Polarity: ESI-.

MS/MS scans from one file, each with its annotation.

dict(spectrumId="F1", precursorMz=593.2733, precursorCharge="1-", energy=27.5, msms=[(593.2723, 100, "C27H46O12P- precursor"), (78.9590, 68, "O3P-"), (152.9958, 57, "C3H6O5P-"), (277.2170, 46, "C18H29O2-"), (241.0118, 29, "C6H10O8P-"), (96.9695, 16, "H2O4P-"), (299.0555, 12, "C9H16O9P-"), (315.0484, 9, "C9H16O10P-"), (284.0317, 9), (413.2104, 6, "C21H34O6P-"), (59.0138, 5, "C2H3O2-"), (61.9882, 4), (278.2218, 3), (209.1187, 2)])
Call: lysophosphatidylinositol; LPI 18:3; C27H47O12P; [M-H]-.

dict(spectrumId="F2", precursorMz=593.2812, precursorCharge="1-", energy=27.5, msms=[(163.0612, 100, "C6H11O5-"), (59.0138, 97, "C2H3O2-"), (193.0505, 71, "C10H9O4-"), (101.0244, 66, "C4H5O3-"), (173.0455, 66, "C7H9O5-"), (195.0661, 45, "C10H11O4-"), (223.0613, 37, "C11H11O5-"), (71.0138, 34, "C3H3O2-"), (73.0295, 33, "C3H5O2-"), (165.0191, 31, "C8H5O4-"), (134.0374, 29, "C8H6O2-•"), (85.0295, 28, "C4H5O2-"), (149.0606, 28, "C9H9O2-"), (89.0245, 27, "C3H5O3-"), (533.2603, 27, "C25H41O12- (loss of C2H4O2)"), (93.0346, 27, "C6H5O-"), (419.1339, 26), (225.0764, 25, "C11H13O5-")])
Call: Ion formula probably C27H45O14-. Estimated probability 0.86.

dict(spectrumId="F3", precursorMz=593.3541, precursorCharge="1-", energy=27.5, msms=[(59.0138, 100, "C2H3O2-"), (489.3429, 62, "C26H49O8-"), (507.3533, 21, "C26H51O9- (loss of C3H2O3)"), (71.0138, 16, "C3H3O2-"), (299.0551, 12), (85.0295, 11, "C4H5O2-"), (284.0323, 11), (113.0244, 11, "C5H5O3-"), (549.3681, 9), (101.0243, 8, "C4H5O3-"), (490.3463, 7), (329.2334, 6, "C18H33O5-"), (73.0295, 5, "C3H5O2-"), (87.0088, 5, "C3H3O3-"), (345.3000, 4), (61.9883, 4), (89.0244, 4), (83.0138, 4)])
Call: Ion C29H53O12-, likely [M-H]- of C29H54O12; structure open. Estimated probability 0.95.

dict(spectrumId="F4", precursorMz=593.3542, precursorCharge="1-", energy=27.5, msms=[(59.0138, 100, "C2H3O2-"), (489.3428, 70, "C26H49O8-"), (507.3535, 26, "C26H51O9- (loss of C3H2O3)"), (71.0138, 14, "C3H3O2-"), (85.0295, 11, "C4H5O2-"), (101.0244, 9, "C4H5O3-"), (299.0557, 8), (549.3646, 8, "C28H53O10- (loss of CO2)"), (87.0088, 6, "C3H3O3-"), (113.0246, 6, "C5H5O3-"), (165.0404, 6, "C5H9O6-"), (284.0332, 6), (345.3010, 5, "C20H41O4-"), (83.0138, 5, "C4H3O2-"), (490.3485, 5), (73.0295, 4, "C3H5O2-")])
Call: Ion C29H53O12-, likely [M-H]- of C29H54O12; structure open. Estimated probability 0.95.

dict(spectrumId="F5", precursorMz=595.1301, precursorCharge="1-", energy=27.5, msms=[(300.0273, 100, "C15H8O7-•"), (595.1299, 58, "C26H27O16- precursor"), (271.0246, 41), (255.0297, 17), (301.0332, 11), (243.0295, 7, "C13H7O5-")])
Call: Ion C26H27O16-, likely [M-H]- of C26H28O16; structure open. Likely class: Flavonoids. Estimated probability 0.99.
Ranked candidates for C26H28O16 [M-H]-: Quercetin 3-sambubioside, O=c1c(OC2OC(CO)C(O)C(O)C2OC2OCC(O)C(O)C2O)c(-c2ccc(O)c(O)c2)oc2cc(O)cc(O)c12: 20%; O=c1c(OC2OC(CO)C(O)C(O)C2OC2OC(CO)C(O)C2O)c(-c2ccc(O)c(O)c2)oc2cc(O)cc(O)c12: 10%; O=c1c(OC2OC(CO)C(O)C2OC2OC(CO)C(O)C(O)C2O)c(-c2ccc(O)c(O)c2)oc2cc(O)cc(O)c12: 4%; none of these: 66%

dict(spectrumId="F6", precursorMz=595.1302, precursorCharge="1-", energy=27.5, msms=[(300.0273, 100, "C15H8O7-•"), (595.1298, 75, "C26H27O16- precursor"), (271.0245, 52), (255.0297, 23), (301.0332, 13), (243.0296, 10, "C13H7O5-"), (151.0036, 6), (178.9986, 4), (272.0301, 3)])
Call: Ion C26H27O16-, likely [M-H]- of C26H28O16; structure open. Likely class: Flavonoids. Estimated probability 0.99.
Ranked candidates for C26H28O16 [M-H]-: Quercetin 3-sambubioside, O=c1c(OC2OC(CO)C(O)C(O)C2OC2OCC(O)C(O)C2O)c(-c2ccc(O)c(O)c2)oc2cc(O)cc(O)c12: 20%; O=c1c(OC2OC(CO)C(O)C(O)C2OC2OC(CO)C(O)C2O)c(-c2ccc(O)c(O)c2)oc2cc(O)cc(O)c12: 10%; O=c1c(OC2OC(CO)C(O)C2OC2OC(CO)C(O)C(O)C2O)c(-c2ccc(O)c(O)c2)oc2cc(O)cc(O)c12: 4%; none of these: 66%

dict(spectrumId="F7", precursorMz=595.2885, precursorCharge="1-", energy=27.5, msms=[(595.2886, 100, "C27H48O12P- precursor"), (279.2328, 62, "C18H31O2-"), (78.9590, 60, "O3P-"), (152.9958, 50, "C3H6O5P-"), (241.0115, 27, "C6H10O8P-"), (96.9696, 10, "H2O4P-"), (300.0269, 9), (315.0471, 7), (415.2256, 5, "C21H36O6P-"), (271.0249, 4), (280.2369, 4), (223.0013, 2), (255.0293, 2), (240.9872, 2)])
Call: LPI 18:2, C27H49O12P, [M-H]-; lysophosphatidylinositol by its class-specific fragments.

dict(spectrumId="F8", precursorMz=595.2887, precursorCharge="1-", energy=27.5, msms=[(595.2885, 100, "C27H48O12P- precursor"), (152.9958, 83, "C3H6O5P-"), (279.2327, 61, "C18H31O2-"), (78.9590, 61, "O3P-"), (241.0117, 23, "C6H10O8P-"), (315.0483, 13, "C9H16O10P-"), (96.9696, 11, "H2O4P-"), (223.0011, 10, "C6H8O7P-"), (280.2363, 4)])
Call: [M-H]- of LPI 18:2, C27H49O12P (rule-based lipid annotation). The chain is known only by its carbons and double bonds.

dict(spectrumId="F9", precursorMz=597.1821, precursorCharge="1-", energy=27.5, msms=[(597.1819, 100, "C27H33O15- precursor"), (165.0555, 70, "C9H9O3-"), (150.0321, 64, "C8H6O3-•"), (461.1449, 38, "C23H25O10-"), (111.0087, 26, "C5H3O3-"), (87.0087, 23, "C3H3O3-"), (195.0660, 21, "C10H11O4-"), (149.0242, 18, "C8H5O3-"), (264.0638, 11, "C13H12O6-•"), (122.0374, 9, "C7H6O2-•"), (164.0478, 9, "C9H8O3-•"), (579.1711, 9, "C27H31O14- (loss of H2O)"), (179.0714, 9, "C10H11O3-"), (151.0399, 7, "C8H7O3-"), (209.0817, 7, "C11H13O4-"), (337.0920, 7), (180.0428, 6), (71.0139, 5, "C3H3O2-")])
Call: The ion is C27H33O15-. Estimated probability 0.95.

dict(spectrumId="F10", precursorMz=597.1822, precursorCharge="1-", energy=27.5, msms=[(597.1818, 100, "C27H33O15- precursor"), (165.0556, 81, "C9H9O3-"), (150.0322, 69, "C8H6O3-•"), (195.0662, 29, "C10H11O4-"), (337.0923, 25, "C16H17O8-"), (461.1446, 23, "C23H25O10-"), (87.0087, 22, "C3H3O3-"), (579.1725, 18, "C27H31O14- (loss of H2O)"), (149.0243, 17, "C8H5O3-"), (111.0088, 14, "C5H3O3-"), (277.0717, 12, "C14H13O6-"), (122.0375, 8, "C7H6O2-•"), (369.1341, 7, "C21H21O6-"), (164.0479, 7), (71.0138, 7, "C3H3O2-"), (180.0426, 7), (533.1666, 7, "C26H29O12- (loss of CH2O2 + H2O)"), (264.0638, 6)])
Call: The ion is C27H33O15-. Estimated probability 0.95.

dict(spectrumId="F11", precursorMz=597.2550, precursorCharge="1-", energy=27.5, msms=[(347.2224, 100, "C21H31O4-"), (391.2123, 91, "C22H31O6-"), (59.0138, 61, "C2H3O2-"), (553.2646, 53, "C28H41O11- (loss of CO2)"), (261.2221, 44, "C18H29O-"), (71.0138, 29, "C3H3O2-"), (89.0245, 29, "C3H5O3-"), (305.2119, 28, "C19H29O3-"), (349.2015, 23, "C20H29O5-"), (101.0245, 15, "C4H5O3-"), (113.0244, 14, "C5H5O3-"), (331.1904, 12), (303.2321, 9), (373.2025, 9, "C22H29O5-"), (119.0349, 9, "C4H7O4-"), (433.2226, 8, "C24H33O7-"), (85.0294, 8, "C4H5O2-"), (392.2147, 8)])
Call: Ion C29H41O13-, likely [M-H]- of C29H42O13; structure open. Estimated probability 0.98.

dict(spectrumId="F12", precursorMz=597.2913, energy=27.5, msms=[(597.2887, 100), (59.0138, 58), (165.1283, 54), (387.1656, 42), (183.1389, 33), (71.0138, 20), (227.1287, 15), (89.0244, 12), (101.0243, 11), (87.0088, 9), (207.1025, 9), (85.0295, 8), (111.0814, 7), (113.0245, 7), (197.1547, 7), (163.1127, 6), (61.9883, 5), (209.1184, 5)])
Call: Not annotated.

dict(spectrumId="F13", precursorMz=597.3128, precursorCharge="1-", energy=27.5, msms=[(449.2753, 100, "C22H41O9-"), (597.3126, 87, "C27H49O14- precursor"), (287.2226, 30, "C16H31O4-"), (71.0138, 15, "C3H3O2-"), (59.0138, 14, "C2H3O2-"), (61.9883, 13), (75.0087, 9, "C2H3O3-"), (55.0188, 9, "C3H3O-"), (101.0245, 9, "C4H5O3-"), (85.0295, 8, "C4H5O2-"), (431.2647, 8, "C22H39O8-"), (450.2780, 7), (129.0192, 6, "C5H5O4-"), (89.0243, 5, "C3H5O3-"), (147.0297, 5, "C5H7O5-"), (87.0088, 5, "C3H3O3-"), (113.0245, 5, "C5H5O3-"), (73.0293, 3)])
Call: The ion is C27H49O14-. Estimated probability 0.99.

dict(spectrumId="F14", precursorMz=599.1197, precursorCharge="1-", energy=27.5, msms=[(299.0559, 100, "C16H11O6-"), (284.0324, 69, "C15H8O6-•"), (85.0295, 33, "C4H5O2-"), (191.0198, 17, "C6H7O7-"), (209.0303, 15, "C6H9O8-"), (59.0137, 10, "C2H3O2-"), (87.0088, 9, "C3H3O3-"), (300.0586, 8), (71.0136, 5, "C3H3O2-"), (256.0368, 5), (227.0350, 5, "C13H7O4-"), (255.0290, 4), (129.0194, 4, "C5H5O4-"), (61.9882, 4), (285.0366, 4), (283.0251, 4), (147.0301, 3), (57.0344, 3)])
Call: The ion is C32H23O12-. Estimated probability 1.00.

dict(spectrumId="F15", precursorMz=599.1256, precursorCharge="1-", energy=27.5, msms=[(479.1038, 100, "C18H23O15-"), (141.0193, 68, "C6H5O4-"), (599.1232, 49, "C25H27O17- precursor"), (166.9985, 25), (184.0012, 19, "C7H4O6-•"), (461.0934, 18, "C18H21O14-"), (165.9908, 16), (185.0089, 15, "C7H5O6-"), (123.0088, 13), (139.0036, 10), (99.0088, 8, "C4H3O3-"), (480.1069, 8), (111.0088, 6, "C5H3O3-"), (140.0116, 6), (164.9827, 6), (95.0138, 4)])
Call: The ion is C25H27O17-. Estimated probability 0.91.

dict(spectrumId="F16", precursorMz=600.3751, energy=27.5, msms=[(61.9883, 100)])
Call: Not annotated.

dict(spectrumId="F17", precursorMz=603.1353, precursorCharge="1-", energy=27.5, msms=[(159.0451, 100, "C10H7O2-"), (297.1129, 88, "C18H17O4-"), (603.1347, 80, "C28H27O15- precursor"), (282.0896, 55, "C17H14O4-•"), (367.0818, 55, "C20H15O7-"), (341.1030, 48, "C19H17O6-"), (393.0616, 41, "C21H13O8-"), (161.0606, 37, "C10H9O2-"), (173.0605, 34, "C11H9O2-"), (191.0561, 33, "C7H11O6-"), (385.0925, 26, "C20H17O8-"), (267.0658, 25, "C16H11O4-"), (160.0532, 21, "C10H8O2-•"), (85.0295, 21, "C4H5O2-"), (281.0818, 18, "C17H13O4-"), (173.0452, 17, "C7H9O5-"), (308.0685, 16, "C18H12O5-•"), (279.0669, 15, "C17H11O4-")])
Call: Ion C28H27O15-, likely [M-H]- of C28H28O15; structure open. Estimated probability 0.95.

dict(spectrumId="F18", precursorMz=603.1355, precursorCharge="1-", energy=27.5, msms=[(603.1351, 100, "C28H27O15- precursor"), (87.0087, 38, "C3H3O3-"), (149.0607, 37, "C9H9O2-"), (175.0399, 35, "C10H7O3-"), (123.0452, 34, "C7H7O2-"), (237.0401, 17, "C11H9O6-"), (193.0504, 15, "C10H9O4-"), (121.0295, 12, "C7H5O2-"), (219.0294, 11, "C11H7O5-"), (567.1141, 10, "C28H23O13- (loss of 2 H2O)"), (165.0555, 9, "C9H9O3-"), (147.0452, 8, "C9H7O2-"), (585.1240, 7, "C28H25O14- (loss of H2O)"), (241.0865, 7), (130.9986, 5, "C4H3O5-"), (255.0505, 5, "C11H11O7-"), (177.0191, 4, "C9H5O4-"), (365.0876, 4, "C17H17O9-")])
Call: The ion is C28H27O15-. Estimated probability 0.97.

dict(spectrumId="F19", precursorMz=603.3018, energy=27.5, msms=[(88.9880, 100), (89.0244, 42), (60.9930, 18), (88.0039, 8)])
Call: Unknown.

dict(spectrumId="F20", precursorMz=604.1888, precursorCharge="1-", energy=27.5, msms=[(61.9883, 100), (59.0138, 13, "C2H3O2-"), (71.0138, 12, "C3H3O2-"), (381.1184, 6, "C18H21O9-")])
Call: Formula only (level 4): ion C25H34NO16-; adduct uncertain.

dict(spectrumId="F21", precursorMz=605.1525, precursorCharge="1-", energy=27.5, msms=[(87.0087, 100, "C3H3O3-"), (605.1492, 55, "C28H29O15- precursor"), (69.0346, 43, "C4H5O-"), (185.0091, 30, "C7H5O6-"), (123.0452, 30, "C7H7O2-"), (255.0508, 29, "C11H11O7-"), (165.0401, 26, "C5H9O6-"), (59.0138, 26, "C2H3O2-"), (376.0795, 25, "C18H16O9-•"), (149.0453, 23, "C5H9O5-"), (96.9602, 21), (164.0478, 21, "C9H8O3-•"), (349.0926, 20, "C17H17O8-"), (252.0275, 19, "C11H8O7-•"), (163.0401, 19, "C9H7O3-"), (130.9986, 19, "C4H3O5-"), (149.0604, 17, "C9H9O2-"), (119.0502, 15, "C8H7O-")])
Call: The ion is C28H29O15-. Estimated probability 0.93.

dict(spectrumId="F22", precursorMz=605.3177, precursorCharge="1-", energy=27.5, msms=[(357.2643, 100, "C20H37O5-"), (59.0138, 17, "C2H3O2-"), (87.0087, 10, "C3H3O3-"), (327.2542, 9, "C19H35O4-"), (358.2675, 9), (227.1651, 8, "C13H23O3-"), (561.3273, 8, "C28H49O11- (loss of CO2)"), (71.0137, 7, "C3H3O2-"), (339.2532, 6), (85.0295, 4, "C4H5O2-"), (101.0245, 4), (61.9883, 3), (383.2450, 3), (113.0244, 3)])
Call: Ion formula probably C29H49O13-. Estimated probability 0.81.

dict(spectrumId="F23", precursorMz=605.3179, precursorCharge="1-", energy=27.5, msms=[(561.3276, 100, "C28H49O11- (loss of CO2)"), (59.0138, 91, "C2H3O2-"), (357.2642, 12, "C20H37O5-"), (71.0138, 12, "C3H3O2-"), (87.0087, 11, "C3H3O3-"), (562.3309, 10), (101.0243, 9, "C4H5O3-"), (85.0294, 9, "C4H5O2-"), (113.0244, 6, "C5H5O3-"), (73.0294, 5, "C3H5O2-"), (96.9602, 5)])
Call: Ion C29H49O13-, likely [M-H]- of C29H50O13; structure open. Likely class: Prenol lipids. Estimated probability 0.94.

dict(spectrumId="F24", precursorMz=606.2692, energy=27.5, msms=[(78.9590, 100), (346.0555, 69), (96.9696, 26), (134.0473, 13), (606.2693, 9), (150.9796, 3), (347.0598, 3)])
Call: Unassigned.

dict(spectrumId="F25", precursorMz=607.1672, precursorCharge="1-", energy=27.5, msms=[(207.0661, 100, "C11H11O4-"), (607.1670, 91, "C28H31O15- precursor"), (147.0451, 73, "C9H7O2-"), (383.1138, 52, "C21H19O7-"), (175.0398, 48, "C10H7O3-"), (59.0138, 23, "C2H3O2-"), (192.0428, 20, "C10H8O4-•"), (137.0244, 18, "C7H5O3-"), (148.0531, 17, "C9H8O2-•"), (71.0138, 14, "C3H3O2-"), (161.0242, 14, "C9H5O3-"), (409.0923, 14, "C22H17O8-"), (191.0353, 13, "C10H7O4-"), (149.0605, 12, "C9H9O2-"), (89.0245, 12, "C3H5O3-"), (176.0473, 11, "C10H8O3-•"), (121.0296, 11, "C7H5O2-"), (119.0502, 11, "C8H7O-")])
Call: Ion C28H31O15-, likely [M-H]- of C28H32O15; structure open. Estimated probability 0.99.

dict(spectrumId="F26", precursorMz=607.1673, precursorCharge="1-", energy=27.5, msms=[(207.0663, 100, "C11H11O4-"), (607.1664, 87, "C28H31O15- precursor"), (147.0452, 59, "C9H7O2-"), (175.0399, 44, "C10H7O3-"), (383.1140, 43, "C21H19O7-"), (59.0138, 26, "C2H3O2-"), (137.0245, 18, "C7H5O3-"), (192.0426, 18, "C10H8O4-•"), (148.0531, 15, "C9H8O2-•"), (161.0244, 14, "C9H5O3-"), (149.0607, 12, "C9H9O2-"), (119.0502, 12, "C8H7O-"), (176.0478, 12, "C10H8O3-•"), (191.0348, 11, "C10H7O4-"), (409.0933, 11, "C22H17O8-"), (71.0138, 11, "C3H3O2-"), (121.0298, 10, "C7H5O2-"), (193.0505, 8, "C10H9O4-")])
Call: Ion C28H31O15-, likely [M-H]- of C28H32O15; structure open. Estimated probability 0.99.

dict(spectrumId="F27", precursorMz=607.2604, precursorCharge="1-", energy=27.5, msms=[(165.0403, 100, "C5H9O6-"), (75.0087, 33, "C2H3O3-"), (59.0138, 18, "C2H3O2-"), (129.0193, 8, "C5H5O4-"), (607.2597, 7, "C27H43O15- precursor"), (87.0087, 5, "C3H3O3-"), (71.0138, 4, "C3H3O2-"), (105.0193, 4, "C3H5O4-"), (85.0294, 4, "C4H5O2-"), (147.0298, 4)])
Call: Precursor ion composition C27H43O15-; no structure assigned.

dict(spectrumId="F28", precursorMz=607.2606, precursorCharge="1-", energy=27.5, msms=[(165.0403, 100, "C5H9O6-"), (75.0087, 37, "C2H3O3-"), (59.0138, 12, "C2H3O2-"), (129.0194, 7, "C5H5O4-"), (607.2585, 7, "C27H43O15- precursor"), (71.0138, 5, "C3H3O2-"), (101.0244, 4, "C4H5O3-"), (73.0294, 4, "C3H5O2-"), (147.0297, 3)])
Call: Formula only (level 4): ion C27H43O15-; adduct uncertain.

dict(spectrumId="F29", precursorMz=607.3334, precursorCharge="1-", energy=27.5, msms=[(503.3225, 100, "C26H47O9-"), (59.0138, 68, "C2H3O2-"), (521.3330, 26, "C26H49O10- (loss of C3H2O3)"), (165.0404, 20, "C5H9O6-"), (71.0138, 17, "C3H3O2-"), (101.0244, 12, "C4H5O3-"), (504.3243, 11), (85.0294, 11, "C4H5O2-"), (229.1806, 10, "C13H25O3-"), (563.3420, 9), (75.0087, 7, "C2H3O3-"), (391.2315, 7), (373.2219, 7), (73.0293, 6, "C3H5O2-"), (113.0244, 6, "C5H5O3-"), (83.0138, 5, "C4H3O2-"), (87.0087, 5, "C3H3O3-"), (359.2794, 4)])
Call: Ion C29H51O13-, likely [M-H]- of C29H52O13; structure open. Estimated probability 0.92.
